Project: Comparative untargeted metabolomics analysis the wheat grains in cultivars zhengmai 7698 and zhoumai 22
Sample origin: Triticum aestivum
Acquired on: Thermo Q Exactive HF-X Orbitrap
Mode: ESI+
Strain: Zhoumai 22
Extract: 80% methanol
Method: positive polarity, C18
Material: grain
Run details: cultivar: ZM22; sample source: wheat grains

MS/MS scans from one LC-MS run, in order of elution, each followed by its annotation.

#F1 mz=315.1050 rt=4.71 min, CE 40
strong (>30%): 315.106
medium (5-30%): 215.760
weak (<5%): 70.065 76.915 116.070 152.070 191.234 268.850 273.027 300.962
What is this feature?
Unassigned.

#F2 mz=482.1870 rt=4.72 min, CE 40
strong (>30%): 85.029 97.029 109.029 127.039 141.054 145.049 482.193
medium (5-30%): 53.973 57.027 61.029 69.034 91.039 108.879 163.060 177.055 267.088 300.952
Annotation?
Ion C19H32NO13+, likely [M+NH4]+ of C19H28O13; structure open.
Peaks:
m/z 61.029 C2H5O2+
m/z 69.034 C4H5O+
m/z 85.029 C4H5O2+
m/z 91.039 C3H7O3+
m/z 97.029 C5H5O2+
m/z 109.029 C6H5O2+
m/z 127.039 C6H7O3+
m/z 141.054 C7H9O3+
m/z 145.049 C6H9O4+
m/z 163.060 C6H11O5+
m/z 177.055 C10H9O3+
m/z 482.193 C19H32NO13+ (precursor)

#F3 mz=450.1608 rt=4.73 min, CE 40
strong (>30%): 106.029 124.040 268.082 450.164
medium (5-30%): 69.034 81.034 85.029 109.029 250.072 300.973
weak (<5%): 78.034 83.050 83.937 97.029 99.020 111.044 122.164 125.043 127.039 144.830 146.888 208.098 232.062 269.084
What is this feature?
Ion C18H28NO12+, likely [M+H]+ of C18H27NO12; structure open. Likely class: Fatty Acyls.
Candidates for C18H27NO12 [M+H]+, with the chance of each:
O=C(OCC1OC(OCC(O)C(O)C(O)C(O)CO)C(O)C(O)C1O)c1cccnc1 (in silico), p=0.10
O=C(OCC1OC(OC(C(O)CO)C(O)C(O)CO)C(O)C(O)C1O)c1cccnc1 (in silico), p=0.08
none of these, p=0.82
Peaks:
m/z 69.034 C4H5O+
m/z 78.034 C5H4N+
m/z 81.034 C5H5O+
m/z 85.029 C4H5O2+
m/z 106.029 C6H4NO+
m/z 109.029 C6H5O2+
m/z 124.040 C6H6NO2+
m/z 268.082 C12H14NO6+
m/z 450.164 C18H28NO12+ (precursor)

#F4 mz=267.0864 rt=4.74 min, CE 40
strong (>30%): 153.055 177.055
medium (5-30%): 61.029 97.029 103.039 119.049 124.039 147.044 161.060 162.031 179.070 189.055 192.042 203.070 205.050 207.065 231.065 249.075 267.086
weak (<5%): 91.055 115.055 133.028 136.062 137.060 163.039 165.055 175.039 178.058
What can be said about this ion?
The ion is C13H15O6+.
Peaks:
m/z 61.029 C2H5O2+
m/z 97.029 C5H5O2+
m/z 103.039 C4H7O3+
m/z 119.049 C8H7O+
m/z 147.044 C9H7O2+
m/z 153.055 C8H9O3+
m/z 161.060 C10H9O2+
m/z 165.055 C9H9O3+
m/z 177.055 C10H9O3+ loss of C3H6O3
m/z 179.070 C10H11O3+ loss of C3H4O3
m/z 189.055 C11H9O3+ loss of C2H6O3
m/z 203.070 C12H11O3+ loss of CH2O2 + H2O
m/z 205.050 C11H9O4+ loss of C2H6O2
m/z 207.065 C11H11O4+ loss of C2H4O2
m/z 231.065 C13H11O4+ loss of 2 H2O
m/z 249.075 C13H13O5+ loss of H2O
m/z 267.086 C13H15O6+ (precursor)

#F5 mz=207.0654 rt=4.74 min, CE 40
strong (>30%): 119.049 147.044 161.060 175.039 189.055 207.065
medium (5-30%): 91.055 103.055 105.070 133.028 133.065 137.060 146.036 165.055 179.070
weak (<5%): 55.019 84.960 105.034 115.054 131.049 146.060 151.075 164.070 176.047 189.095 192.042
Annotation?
The ion is C11H11O4+.
Peaks:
m/z 91.055 C7H7+
m/z 103.055 C8H7+
m/z 105.070 C8H9+
m/z 119.049 C8H7O+ loss of C3H4O3
m/z 133.028 C8H5O2+ loss of C3H6O2
m/z 133.065 C9H9O+ loss of C2H2O3
m/z 137.060 C8H9O2+ loss of C3H2O2
m/z 147.044 C9H7O2+ loss of C2H4O2
m/z 151.075 C9H11O2+ loss of C2O2
m/z 161.060 C10H9O2+ loss of CH2O2
m/z 165.055 C9H9O3+ loss of C2H2O
m/z 175.039 C10H7O3+ loss of CH4O
m/z 179.070 C10H11O3+ loss of CO
m/z 189.055 C11H9O3+ loss of H2O
m/z 207.065 C11H11O4+ (precursor)

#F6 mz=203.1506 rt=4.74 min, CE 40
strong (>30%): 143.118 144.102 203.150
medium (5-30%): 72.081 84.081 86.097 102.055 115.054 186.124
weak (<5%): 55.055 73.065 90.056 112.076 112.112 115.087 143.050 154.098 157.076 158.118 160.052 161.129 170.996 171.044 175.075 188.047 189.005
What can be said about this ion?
Level 3: related to the [M+H]+ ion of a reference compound, C=CC(=O)NCCCCN=C(N)N, with +H2O (+18.0106 Da). That gives C8H19N4O2+. The formula is firmer than the structure.
Peaks:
m/z 72.081 C4H10N+
m/z 102.055 C4H8NO2+
m/z 115.087 C5H11N2O+ loss of C3H8N2O
m/z 143.118 C7H15N2O+ loss of CH4N2O
m/z 144.102 C7H14NO2+ loss of CH5N3
m/z 161.129 C7H17N2O2+ loss of CH2N2
m/z 186.124 C8H16N3O2+ loss of NH3
m/z 203.150 C8H19N4O2+ (precursor)

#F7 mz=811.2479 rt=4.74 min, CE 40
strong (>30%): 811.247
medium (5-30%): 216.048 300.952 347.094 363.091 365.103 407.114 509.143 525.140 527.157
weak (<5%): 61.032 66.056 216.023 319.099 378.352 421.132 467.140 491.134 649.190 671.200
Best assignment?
Ion C31H48NaO23+, likely [M+Na]+ of C31H48O23; structure open. Another ion of the same compound would help confirm this.
Peaks:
m/z 300.952 C2H5O17+
m/z 347.094 C12H20NaO10+
m/z 363.091 C12H20NaO11+
m/z 365.103 C21H17O6+
m/z 407.114 C23H19O7+
m/z 421.132 C15H26NaO12+
m/z 671.200 C24H40NaO20+
m/z 811.247 C31H48NaO23+ (precursor)

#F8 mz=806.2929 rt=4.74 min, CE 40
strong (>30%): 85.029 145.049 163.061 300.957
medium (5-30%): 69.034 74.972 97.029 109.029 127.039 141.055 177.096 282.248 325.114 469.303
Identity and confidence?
The ion is C31H52NO23+.
Peaks:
m/z 69.034 C4H5O+
m/z 85.029 C4H5O2+
m/z 97.029 C5H5O2+
m/z 109.029 C6H5O2+
m/z 127.039 C6H7O3+
m/z 141.055 C7H9O3+
m/z 145.049 C6H9O4+
m/z 163.061 C6H11O5+
m/z 300.957 C5H3NO14+•
m/z 325.114 C12H21O10+
m/z 469.303 C22H45O10+

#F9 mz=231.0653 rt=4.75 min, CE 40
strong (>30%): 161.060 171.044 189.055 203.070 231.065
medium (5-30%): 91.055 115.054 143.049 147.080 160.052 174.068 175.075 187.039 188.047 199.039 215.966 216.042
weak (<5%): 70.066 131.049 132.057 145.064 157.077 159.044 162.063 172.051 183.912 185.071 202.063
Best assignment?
Ion formula probably C13H11O4+.
Peaks:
m/z 91.055 C7H7+
m/z 115.054 C9H7+
m/z 131.049 C9H7O+
m/z 143.049 C10H7O+ loss of C3H4O3
m/z 147.080 C10H11O+ loss of C3O3
m/z 159.044 C10H7O2+ loss of C3H4O2
m/z 160.052 C10H8O2+•
m/z 161.060 C10H9O2+ loss of C3H2O2
m/z 171.044 C11H7O2+ loss of C2H4O2
m/z 174.068 C11H10O2+•
m/z 175.075 C11H11O2+ loss of C2O2
m/z 187.039 C11H7O3+ loss of C2H4O
m/z 188.047 C11H8O3+•
m/z 189.055 C11H9O3+ loss of C2H2O
m/z 199.039 C12H7O3+ loss of CH4O
m/z 203.070 C12H11O3+ loss of CO
m/z 231.065 C13H11O4+ (precursor)

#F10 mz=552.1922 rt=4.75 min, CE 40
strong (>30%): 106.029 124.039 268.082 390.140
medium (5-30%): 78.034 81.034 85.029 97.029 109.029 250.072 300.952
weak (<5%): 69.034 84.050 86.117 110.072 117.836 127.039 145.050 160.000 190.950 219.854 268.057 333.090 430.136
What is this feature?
The ion is C22H34NO15+.
Peaks:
m/z 69.034 C4H5O+
m/z 78.034 C5H4N+
m/z 81.034 C5H5O+
m/z 85.029 C4H5O2+
m/z 97.029 C5H5O2+
m/z 106.029 C6H4NO+
m/z 109.029 C6H5O2+
m/z 124.039 C6H6NO2+
m/z 127.039 C6H7O3+
m/z 250.072 C12H12NO5+
m/z 268.082 C12H14NO6+
m/z 390.140 C16H24NO10+

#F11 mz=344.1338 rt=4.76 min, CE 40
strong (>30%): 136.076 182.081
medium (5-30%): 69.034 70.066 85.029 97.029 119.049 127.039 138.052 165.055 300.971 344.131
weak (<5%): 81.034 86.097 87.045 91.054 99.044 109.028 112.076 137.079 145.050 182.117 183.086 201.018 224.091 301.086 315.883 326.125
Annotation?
The ion is C15H22NO8+.
Peaks:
m/z 69.034 C4H5O+
m/z 70.066 C4H8N+
m/z 81.034 C5H5O+
m/z 85.029 C4H5O2+
m/z 86.097 C5H12N+
m/z 91.054 C7H7+
m/z 97.029 C5H5O2+
m/z 119.049 C8H7O+
m/z 127.039 C6H7O3+
m/z 136.076 C8H10NO+
m/z 165.055 C9H9O3+
m/z 182.081 C9H12NO3+
m/z 182.117 C10H16NO2+
m/z 344.131 C15H22NO8+ (precursor)

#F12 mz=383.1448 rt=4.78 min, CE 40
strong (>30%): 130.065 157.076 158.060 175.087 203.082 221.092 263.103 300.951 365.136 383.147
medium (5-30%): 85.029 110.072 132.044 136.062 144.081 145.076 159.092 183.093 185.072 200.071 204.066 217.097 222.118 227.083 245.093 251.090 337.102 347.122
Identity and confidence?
Ion C17H23N2O8+, likely [M+H]+ of C17H22N2O8; structure open.
Peaks:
m/z 85.029 C4H5O2+
m/z 130.065 C9H8N+
m/z 132.044 C8H6NO+
m/z 144.081 C10H10N+
m/z 145.076 C9H9N2+
m/z 157.076 C10H9N2+
m/z 158.060 C10H8NO+
m/z 159.092 C10H11N2+
m/z 175.087 C10H11N2O+
m/z 183.093 C12H11N2+
m/z 185.072 C11H9N2O+
m/z 200.071 C12H10NO2+
m/z 203.082 C11H11N2O2+
m/z 204.066 C11H10NO3+
m/z 217.097 C12H13N2O2+
m/z 221.092 C11H13N2O3+
m/z 245.093 C13H13N2O3+
m/z 263.103 C13H15N2O4+
m/z 365.136 C17H21N2O7+ loss of H2O
m/z 383.147 C17H23N2O8+ (precursor)

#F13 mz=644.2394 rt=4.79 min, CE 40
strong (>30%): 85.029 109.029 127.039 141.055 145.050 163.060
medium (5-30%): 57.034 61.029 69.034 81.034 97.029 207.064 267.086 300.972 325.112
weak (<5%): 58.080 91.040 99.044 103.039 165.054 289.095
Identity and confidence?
Ion C25H42NO18+, likely [M+NH4]+ of C25H38O18; structure open.
Candidates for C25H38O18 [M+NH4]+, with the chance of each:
COc1cc(O)ccc1OC1OC(COC2OC(COC3OC(CO)C(O)C(O)C3O)C(O)C(O)C2O)C(O)C(O)C1O, p=0.07
COc1cc(OC2OC(COC3OC(COC4OC(CO)C(O)C(O)C4O)C(O)C(O)C3O)C(O)C(O)C2O)ccc1O, p=0.07
COc1ccc(OC2OC(COC3OC(COC4OC(CO)C(O)C(O)C4O)C(O)C(O)C3O)C(O)C(O)C2O)cc1O, p=0.06
none of these, p=0.80
Peaks:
m/z 57.034 C3H5O+
m/z 61.029 C2H5O2+
m/z 69.034 C4H5O+
m/z 81.034 C5H5O+
m/z 85.029 C4H5O2+
m/z 97.029 C5H5O2+
m/z 109.029 C6H5O2+
m/z 127.039 C6H7O3+
m/z 141.055 C7H9O3+
m/z 145.050 C6H9O4+
m/z 163.060 C6H11O5+
m/z 325.112 C22H15NO2+•

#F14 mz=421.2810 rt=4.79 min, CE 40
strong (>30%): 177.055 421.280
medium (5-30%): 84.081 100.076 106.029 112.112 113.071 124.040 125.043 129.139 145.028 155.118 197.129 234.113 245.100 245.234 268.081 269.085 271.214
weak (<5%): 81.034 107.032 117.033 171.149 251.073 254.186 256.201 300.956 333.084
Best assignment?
Ion C22H37N4O4+, likely [M+H]+ of C22H36N4O4; structure open.
Candidates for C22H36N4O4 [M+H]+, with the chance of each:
COc1cc(C=CC(=O)N(CCCN)CCCCNCCCNC(C)=O)ccc1O (in silico), p=0.06
COc1cc(C=CC(=O)NCCCNCCCCNCCCNC(C)=O)ccc1O (in silico), p=0.05
none of these, p=0.89
Peaks:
m/z 81.034 C5H5O+
m/z 84.081 C5H10N+
m/z 100.076 C5H10NO+
m/z 106.029 C6H4NO+
m/z 112.112 C7H14N+
m/z 113.071 C5H9N2O+
m/z 117.033 C8H5O+
m/z 124.040 C6H6NO2+
m/z 129.139 C7H17N2+
m/z 145.028 C9H5O2+
m/z 155.118 C8H15N2O+
m/z 171.149 C9H19N2O+
m/z 177.055 C10H9O3+
m/z 197.129 C10H17N2O2+
m/z 234.113 C13H16NO3+
m/z 245.234 C12H29N4O+
m/z 254.186 C13H24N3O2+
m/z 271.214 C13H27N4O2+
m/z 421.280 C22H37N4O4+ (precursor)

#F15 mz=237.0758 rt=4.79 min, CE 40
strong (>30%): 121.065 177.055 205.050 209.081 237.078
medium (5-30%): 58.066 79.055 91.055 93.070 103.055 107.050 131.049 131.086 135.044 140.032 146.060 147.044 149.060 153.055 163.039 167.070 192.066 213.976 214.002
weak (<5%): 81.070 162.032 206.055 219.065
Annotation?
The ion is C12H13O5+.
Peaks:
m/z 79.055 C6H7+
m/z 81.070 C6H9+
m/z 91.055 C7H7+
m/z 93.070 C7H9+
m/z 103.055 C8H7+
m/z 107.050 C7H7O+
m/z 121.065 C8H9O+
m/z 131.049 C9H7O+
m/z 131.086 C10H11+
m/z 135.044 C8H7O2+
m/z 147.044 C9H7O2+ loss of C3H6O3
m/z 149.060 C9H9O2+ loss of C3H4O3
m/z 153.055 C8H9O3+ loss of C4H4O2
m/z 163.039 C9H7O3+ loss of C3H6O2
m/z 167.070 C9H11O3+ loss of C3H2O2
m/z 177.055 C10H9O3+ loss of C2H4O2
m/z 205.050 C11H9O4+ loss of CH4O
m/z 209.081 C11H13O4+ loss of CO
m/z 219.065 C12H11O4+ loss of H2O
m/z 237.078 C12H13O5+ (precursor)

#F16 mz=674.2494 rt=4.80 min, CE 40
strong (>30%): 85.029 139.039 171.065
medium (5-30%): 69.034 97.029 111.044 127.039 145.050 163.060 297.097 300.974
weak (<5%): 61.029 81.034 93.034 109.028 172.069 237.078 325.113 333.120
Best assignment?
Ion C26H44NO19+, likely [M+NH4]+ of C26H40O19; structure open.
Peaks:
m/z 69.034 C4H5O+
m/z 85.029 C4H5O2+
m/z 97.029 C5H5O2+
m/z 111.044 C6H7O2+
m/z 127.039 C6H7O3+
m/z 139.039 C7H7O3+
m/z 145.050 C6H9O4+
m/z 163.060 C6H11O5+
m/z 171.065 C8H11O4+
m/z 297.097 C14H17O7+

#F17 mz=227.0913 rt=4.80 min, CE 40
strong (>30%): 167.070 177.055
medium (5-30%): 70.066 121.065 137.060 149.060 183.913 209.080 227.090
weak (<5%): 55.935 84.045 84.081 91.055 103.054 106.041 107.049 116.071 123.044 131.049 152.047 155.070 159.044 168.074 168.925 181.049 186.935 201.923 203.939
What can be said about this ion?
Ion C11H15O5+, likely [M+H]+ of C11H14O5; structure open.
Peaks:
m/z 103.054 C8H7+
m/z 107.049 C7H7O+
m/z 121.065 C8H9O+
m/z 123.044 C7H7O2+
m/z 131.049 C9H7O+ loss of C2H8O4
m/z 137.060 C8H9O2+ loss of C3H6O3
m/z 149.060 C9H9O2+ loss of C2H6O3
m/z 167.070 C9H11O3+ loss of C2H4O2
m/z 177.055 C10H9O3+ loss of CH6O2
m/z 209.080 C11H13O4+ loss of H2O
m/z 227.090 C11H15O5+ (precursor)

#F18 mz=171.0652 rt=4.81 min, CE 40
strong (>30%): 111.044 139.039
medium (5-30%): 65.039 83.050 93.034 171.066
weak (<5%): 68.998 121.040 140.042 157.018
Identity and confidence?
Ion C8H11O4+, likely [M+H]+ of C8H10O4; structure open.
Peaks:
m/z 65.039 C5H5+
m/z 83.050 C5H7O+ loss of C3H4O3
m/z 93.034 C6H5O+ loss of C2H6O3
m/z 111.044 C6H7O2+ loss of C2H4O2
m/z 139.039 C7H7O3+ loss of CH4O
m/z 171.066 C8H11O4+ (precursor)

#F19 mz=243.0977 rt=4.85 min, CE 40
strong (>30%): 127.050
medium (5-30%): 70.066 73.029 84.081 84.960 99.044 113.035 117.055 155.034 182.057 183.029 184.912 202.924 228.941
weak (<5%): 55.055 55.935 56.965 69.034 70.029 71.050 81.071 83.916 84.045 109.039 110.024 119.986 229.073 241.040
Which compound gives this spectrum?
Ion C10H15N2O5+, likely [M+H]+ of C10H14N2O5; structure open.
Candidates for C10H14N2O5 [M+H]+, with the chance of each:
Thymidine, Cc1cn(C2CC(O)C(CO)O2)c(=O)[nH]c1=O, p=0.14
none of these, p=0.86
Peaks:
m/z 69.034 C4H5O+
m/z 70.066 C4H8N+
m/z 73.029 C3H5O2+
m/z 81.071 C6H9+
m/z 84.081 C5H10N+
m/z 99.044 C5H7O2+
m/z 110.024 C5H4NO2+
m/z 113.035 C4H5N2O2+
m/z 117.055 C5H9O3+
m/z 127.050 C5H7N2O2+
m/z 155.034 C7H7O4+ loss of C3H8N2O
m/z 183.029 C8H7O5+ loss of C2H8N2

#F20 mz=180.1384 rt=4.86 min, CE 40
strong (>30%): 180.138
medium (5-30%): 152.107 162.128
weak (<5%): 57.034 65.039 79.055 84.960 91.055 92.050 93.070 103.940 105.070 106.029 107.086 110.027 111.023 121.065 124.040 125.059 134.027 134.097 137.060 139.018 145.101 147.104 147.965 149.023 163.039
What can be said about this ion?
The ion is C11H18NO+.
Peaks:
m/z 57.034 C3H5O+
m/z 65.039 C5H5+
m/z 79.055 C6H7+
m/z 91.055 C7H7+ loss of C4H11NO
m/z 92.050 C6H6N+ loss of C5H12O
m/z 93.070 C7H9+ loss of C4H9NO
m/z 105.070 C8H9+ loss of C3H9NO
m/z 107.086 C8H11+ loss of C3H7NO
m/z 121.065 C8H9O+ loss of C3H9N
m/z 134.097 C9H12N+ loss of C2H6O
m/z 145.101 C11H13+ loss of H2O + NH3
m/z 147.104 C10H13N+•
m/z 152.107 C9H14NO+ loss of C2H4
m/z 162.128 C11H16N+ loss of H2O
m/z 180.138 C11H18NO+ (precursor)

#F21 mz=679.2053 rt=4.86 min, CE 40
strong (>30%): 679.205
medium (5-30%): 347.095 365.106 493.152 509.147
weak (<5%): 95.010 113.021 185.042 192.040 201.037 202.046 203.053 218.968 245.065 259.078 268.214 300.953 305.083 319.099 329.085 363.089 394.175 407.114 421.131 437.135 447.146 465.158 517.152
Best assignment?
Ion C26H40NaO19+, likely [M+Na]+ of C26H40O19; structure open.
Peaks:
m/z 95.010 C3H4NaO2+
m/z 113.021 C3H6NaO3+
m/z 185.042 C6H10NaO5+
m/z 192.040 C8H9NaO4+•
m/z 201.037 C6H10NaO6+
m/z 203.053 C6H12NaO6+
m/z 245.065 C8H14NaO7+
m/z 300.953 C2H5O17+
m/z 329.085 C12H18NaO9+
m/z 347.095 C12H20NaO10+
m/z 363.089 C21H15O6+
m/z 365.106 C12H22NaO11+
m/z 421.131 C15H26NaO12+
m/z 465.158 C17H30NaO13+
m/z 493.152 C18H30NaO14+
m/z 517.152 C20H30NaO14+
m/z 679.205 C26H40NaO19+ (precursor)

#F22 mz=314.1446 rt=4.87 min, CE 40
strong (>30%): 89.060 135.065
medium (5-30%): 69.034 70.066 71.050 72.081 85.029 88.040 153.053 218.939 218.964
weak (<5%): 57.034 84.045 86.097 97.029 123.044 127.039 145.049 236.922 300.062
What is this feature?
Ion C11H24NO9+, likely [M+NH4]+ of C11H20O9; structure open.
Peaks:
m/z 57.034 C3H5O+
m/z 69.034 C4H5O+
m/z 71.050 C4H7O+
m/z 85.029 C4H5O2+
m/z 89.060 C4H9O2+
m/z 97.029 C5H5O2+
m/z 127.039 C6H7O3+
m/z 135.065 C5H11O4+
m/z 145.049 C6H9O4+
